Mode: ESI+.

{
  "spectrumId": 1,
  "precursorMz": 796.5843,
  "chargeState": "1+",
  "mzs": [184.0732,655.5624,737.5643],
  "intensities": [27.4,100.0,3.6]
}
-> The ion is C45H83NO8P+. Retention 7.4 min.
Annotated peaks: 184.0732 C5H15NO4P+

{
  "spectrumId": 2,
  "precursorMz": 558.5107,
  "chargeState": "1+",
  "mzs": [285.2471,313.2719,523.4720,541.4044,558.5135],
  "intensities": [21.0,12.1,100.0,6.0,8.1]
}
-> The ion is C33H68NO5+. Retention 7.5 min.
Annotated peaks: 285.2471 C20H31N+•; 313.2719 C19H37O3+; 523.4720 C33H63O4+ (H2O + NH3 lost); 558.5135 C33H68NO5+ (precursor)

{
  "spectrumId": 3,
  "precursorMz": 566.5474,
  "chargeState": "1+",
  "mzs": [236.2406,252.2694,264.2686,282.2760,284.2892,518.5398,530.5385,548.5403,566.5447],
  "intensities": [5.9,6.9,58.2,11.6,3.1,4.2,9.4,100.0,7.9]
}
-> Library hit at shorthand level: Cer 18:1;O2/18:0 | C36H71NO3 | [M+H]+. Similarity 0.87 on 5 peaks. Retention 7.5 min.
Annotated peaks: 252.2694 C17H34N+; 264.2686 C18H34N+; 548.5403 C36H70NO2+ (H2O lost); 566.5447 C36H72NO3+ (precursor)

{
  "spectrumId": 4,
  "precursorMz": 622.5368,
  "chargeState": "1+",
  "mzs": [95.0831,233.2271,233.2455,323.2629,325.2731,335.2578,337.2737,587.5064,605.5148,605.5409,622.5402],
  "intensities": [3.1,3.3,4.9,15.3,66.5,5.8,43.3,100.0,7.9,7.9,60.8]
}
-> [M+NH4]+ of DG 17:1_18:2, C38H68O5 (rule-based lipid annotation). Retention 7.5 min.
Annotated peaks: 323.2629 C23H33N+•; 325.2731 C20H37O3+; 335.2578 C21H35O3+; 337.2737 C21H37O3+; 587.5064 C38H67O4+ (H2O + NH3 lost); 605.5148 C38H69O5+ (NH3 lost); 622.5402 C38H72NO5+ (precursor)

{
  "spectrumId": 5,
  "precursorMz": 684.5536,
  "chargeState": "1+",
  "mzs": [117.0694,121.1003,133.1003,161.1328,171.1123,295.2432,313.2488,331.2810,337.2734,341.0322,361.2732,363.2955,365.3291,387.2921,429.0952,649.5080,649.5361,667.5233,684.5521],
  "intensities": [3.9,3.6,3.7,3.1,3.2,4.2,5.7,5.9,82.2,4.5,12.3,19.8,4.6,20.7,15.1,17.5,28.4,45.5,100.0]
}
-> The ion is C43H74NO5+. Retention 7.5 min.
Annotated peaks: 117.0694 C9H9+; 121.1003 C9H13+; 133.1003 C10H13+; 295.2432 C22H31+; 337.2734 C21H37O3+; 361.2732 C23H37O3+; 387.2921 C25H39O3+; 684.5521 C43H74NO5+ (precursor)

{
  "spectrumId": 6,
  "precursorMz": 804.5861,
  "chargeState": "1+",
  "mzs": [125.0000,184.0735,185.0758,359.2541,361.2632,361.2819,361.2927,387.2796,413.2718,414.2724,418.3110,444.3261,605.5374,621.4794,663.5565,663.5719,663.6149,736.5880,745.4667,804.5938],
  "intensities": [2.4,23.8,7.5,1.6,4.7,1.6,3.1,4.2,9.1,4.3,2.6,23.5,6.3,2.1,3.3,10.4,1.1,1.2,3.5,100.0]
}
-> Formula only (level 4): ion C47H83NO7P+; adduct uncertain. Retention 7.5 min.
Annotated peaks: 125.0000 C2H6O4P+; 184.0735 C5H15NO4P+; 444.3261 C24H47NO4P+; 663.5719 C45H75O3+ (C2H8NO4P lost); 804.5938 C47H83NO7P+ (precursor)

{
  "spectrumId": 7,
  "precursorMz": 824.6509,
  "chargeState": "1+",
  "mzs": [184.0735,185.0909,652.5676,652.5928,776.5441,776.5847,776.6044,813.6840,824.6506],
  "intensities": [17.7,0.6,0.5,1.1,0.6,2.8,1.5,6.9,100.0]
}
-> ether phosphatidylcholine; PC O-40:4; C48H90NO7P; [M+H]+. Sum composition; the individual chains are not resolved. Retention 7.7 min.
Annotated peaks: 184.0735 C5H15NO4P+; 824.6506 C48H91NO7P+ (precursor)

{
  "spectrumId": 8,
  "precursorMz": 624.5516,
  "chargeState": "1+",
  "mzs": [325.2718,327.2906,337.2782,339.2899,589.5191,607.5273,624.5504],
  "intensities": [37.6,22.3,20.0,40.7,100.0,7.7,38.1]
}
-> diacylglycerol; DG 35:2; C38H70O5; [M+NH4]+. Only the total of carbons and double bonds is known. Retention 7.8 min.
Annotated peaks: 325.2718 C20H37O3+; 327.2906 C20H39O3+; 337.2782 C24H35N+•; 339.2899 C21H39O3+; 589.5191 C38H69O4+ (H2O + NH3 lost); 607.5273 C38H71O5+ (NH3 lost); 624.5504 C38H74NO5+ (precursor)

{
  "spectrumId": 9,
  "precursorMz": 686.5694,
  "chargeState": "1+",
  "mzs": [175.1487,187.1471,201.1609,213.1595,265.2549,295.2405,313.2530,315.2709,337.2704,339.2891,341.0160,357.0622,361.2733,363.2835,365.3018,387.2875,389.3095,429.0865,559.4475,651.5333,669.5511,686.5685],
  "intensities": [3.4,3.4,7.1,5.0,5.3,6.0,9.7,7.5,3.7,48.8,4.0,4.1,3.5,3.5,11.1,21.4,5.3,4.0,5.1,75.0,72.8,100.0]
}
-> Lipid: DG 18:1_22:5 (C43H72O5, [M+NH4]+). Retention 7.8 min.
Annotated peaks: 175.1487 C13H19+; 187.1471 C14H19+; 265.2549 C18H33O+; 295.2405 C22H31+; 313.2530 C22H33O+; 315.2709 C22H35O+; 339.2891 C21H39O3+; 361.2733 C23H37O3+; 387.2875 C25H39O3+; 651.5333 C43H71O4+ (H2O + NH3 lost); 669.5511 C43H73O5+ (NH3 lost); 686.5685 C43H76NO5+ (precursor)

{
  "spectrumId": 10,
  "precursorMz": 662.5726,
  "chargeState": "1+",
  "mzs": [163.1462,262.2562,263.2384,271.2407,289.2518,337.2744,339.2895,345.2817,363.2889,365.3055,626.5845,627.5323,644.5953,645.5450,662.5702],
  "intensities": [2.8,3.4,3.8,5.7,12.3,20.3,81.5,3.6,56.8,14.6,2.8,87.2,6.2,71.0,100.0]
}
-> DG 18:1_20:3, C41H72O5, [M+NH4]+; diacylglycerol by its class-specific fragments. Retention 7.9 min.
Annotated peaks: 263.2384 C18H31O+; 271.2407 C20H31+; 289.2518 C20H33O+; 337.2744 C21H37O3+; 339.2895 C21H39O3+; 345.2817 C23H37O2+; 363.2889 C23H39O3+; 365.3055 C23H41O3+; 627.5323 C41H71O4+ (H2O + NH3 lost); 645.5450 C41H73O5+ (NH3 lost); 662.5702 C41H76NO5+ (precursor)

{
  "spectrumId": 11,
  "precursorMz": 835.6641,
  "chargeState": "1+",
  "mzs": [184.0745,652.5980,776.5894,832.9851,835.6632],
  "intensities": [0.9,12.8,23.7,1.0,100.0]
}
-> Lipid SM 42:2;O2 (C47H93N2O6P, [M+Na]+); chains and positions are not fixed. Retention 7.9 min.
Annotated peaks: 776.5894 C44H84NNaO6P+ (C3H9N lost); 835.6632 C47H93N2NaO6P+ (precursor)

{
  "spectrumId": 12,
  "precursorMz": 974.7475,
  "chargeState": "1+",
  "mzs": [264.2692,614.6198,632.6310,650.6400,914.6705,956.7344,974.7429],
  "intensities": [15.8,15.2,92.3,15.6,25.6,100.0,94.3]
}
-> Ion C54H104NO13+, likely [M+H]+ of C54H103NO13; structure open. Retention 8.2 min.
Annotated peaks: 264.2692 C18H34N+; 614.6198 C42H80NO+; 632.6310 C42H82NO2+; 914.6705 C51H94O13+•; 956.7344 C54H102NO12+ (H2O lost); 974.7429 C54H104NO13+ (precursor)

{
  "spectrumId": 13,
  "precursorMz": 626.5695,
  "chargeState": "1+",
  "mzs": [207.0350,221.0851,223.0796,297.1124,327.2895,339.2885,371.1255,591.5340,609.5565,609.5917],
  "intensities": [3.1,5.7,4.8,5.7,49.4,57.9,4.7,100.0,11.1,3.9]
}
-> [M+NH4]+ of DG 17:0_18:1, C38H72O5 (rule-based lipid annotation). Retention 8.2 min.
Annotated peaks: 327.2895 C20H39O3+; 339.2885 C21H39O3+; 591.5340 C38H71O4+ (H2O + NH3 lost)

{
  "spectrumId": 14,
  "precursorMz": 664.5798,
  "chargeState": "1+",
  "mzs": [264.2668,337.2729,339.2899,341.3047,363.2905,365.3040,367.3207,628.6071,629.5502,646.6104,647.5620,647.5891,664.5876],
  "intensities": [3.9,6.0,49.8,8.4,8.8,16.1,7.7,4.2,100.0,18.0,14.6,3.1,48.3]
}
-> Ion C41H78NO5+, likely [M+NH4]+ of C41H74O5; structure open. Retention 8.3 min.
Annotated peaks: 337.2729 C21H37O3+; 339.2899 C21H39O3+; 341.3047 C21H41O3+; 363.2905 C23H39O3+; 365.3040 C23H41O3+; 367.3207 C23H43O3+; 629.5502 C41H73O4+ (H2O + NH3 lost); 647.5620 C41H75O5+ (NH3 lost); 664.5876 C41H78NO5+ (precursor)

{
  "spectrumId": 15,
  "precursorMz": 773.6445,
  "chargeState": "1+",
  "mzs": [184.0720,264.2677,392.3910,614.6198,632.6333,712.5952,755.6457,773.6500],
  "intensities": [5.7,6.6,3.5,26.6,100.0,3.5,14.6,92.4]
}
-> The ion is C44H90N2O6P+. Retention 8.3 min.
Annotated peaks: 264.2677 C18H34N+; 614.6198 C42H80NO+ (C2H10NO5P lost); 632.6333 C42H82NO2+ (C2H8NO4P lost); 755.6457 C44H88N2O5P+ (H2O lost); 773.6500 C44H90N2O6P+ (precursor)

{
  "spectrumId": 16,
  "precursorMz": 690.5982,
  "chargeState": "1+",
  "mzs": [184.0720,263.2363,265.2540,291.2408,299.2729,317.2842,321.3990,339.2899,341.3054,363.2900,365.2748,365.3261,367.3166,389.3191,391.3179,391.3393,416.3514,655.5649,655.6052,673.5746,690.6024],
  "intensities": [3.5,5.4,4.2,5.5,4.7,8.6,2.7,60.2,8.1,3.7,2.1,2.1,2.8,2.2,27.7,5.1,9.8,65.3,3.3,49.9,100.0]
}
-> Lipid: DG 18:1_22:3 (C43H76O5, [M+NH4]+). Retention 8.4 min.
Annotated peaks: 263.2363 C18H31O+; 265.2540 C18H33O+; 299.2729 C22H35+; 317.2842 C22H37O+; 339.2899 C21H39O3+; 341.3054 C21H41O3+; 363.2900 C23H39O3+; 391.3393 C22H47O5+; 416.3514 C27H46NO2+; 655.5649 C43H75O4+ (H2O + NH3 lost); 673.5746 C43H77O5+ (NH3 lost); 690.6024 C43H80NO5+ (precursor)

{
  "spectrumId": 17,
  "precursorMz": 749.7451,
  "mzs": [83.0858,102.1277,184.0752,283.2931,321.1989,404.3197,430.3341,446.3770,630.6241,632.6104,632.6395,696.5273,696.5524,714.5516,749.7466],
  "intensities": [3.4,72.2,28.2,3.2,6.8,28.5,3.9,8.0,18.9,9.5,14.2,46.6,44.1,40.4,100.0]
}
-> Unassigned. Retention 8.5 min.

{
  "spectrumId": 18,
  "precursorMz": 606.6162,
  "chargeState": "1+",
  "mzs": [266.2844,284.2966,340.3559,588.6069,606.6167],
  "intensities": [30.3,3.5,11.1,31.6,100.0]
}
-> The ion is C40H80NO2+. Retention 8.6 min.
Annotated peaks: 266.2844 C18H36N+; 284.2966 C18H38NO+; 340.3559 C22H46NO+; 588.6069 C40H78NO+ (H2O lost); 606.6167 C40H80NO2+ (precursor)

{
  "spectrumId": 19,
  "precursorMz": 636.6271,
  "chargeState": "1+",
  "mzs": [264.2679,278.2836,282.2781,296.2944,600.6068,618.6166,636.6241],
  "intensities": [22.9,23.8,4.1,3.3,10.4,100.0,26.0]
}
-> Ion C41H82NO3+, likely [M+H]+ of C41H81NO3; structure open. Class: Sphingolipids. Retention 8.7 min.
Annotated peaks: 264.2679 C18H34N+; 278.2836 C19H36N+; 282.2781 C18H36NO+; 600.6068 C41H78NO+ (2 H2O lost); 618.6166 C41H80NO2+ (H2O lost); 636.6241 C41H82NO3+ (precursor)

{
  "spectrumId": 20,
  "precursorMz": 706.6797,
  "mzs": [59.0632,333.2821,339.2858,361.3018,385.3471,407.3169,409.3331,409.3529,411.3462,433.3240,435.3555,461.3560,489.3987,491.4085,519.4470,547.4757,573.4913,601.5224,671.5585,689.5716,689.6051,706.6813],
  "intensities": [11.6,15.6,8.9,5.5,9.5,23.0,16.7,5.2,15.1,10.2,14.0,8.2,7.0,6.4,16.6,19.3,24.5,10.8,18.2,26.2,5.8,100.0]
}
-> Unknown. Retention 8.7 min.

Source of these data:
Source: Homo sapiens
Material: plasma
Clinical group: metabolic syndrome
Time: visit 1
Dataset: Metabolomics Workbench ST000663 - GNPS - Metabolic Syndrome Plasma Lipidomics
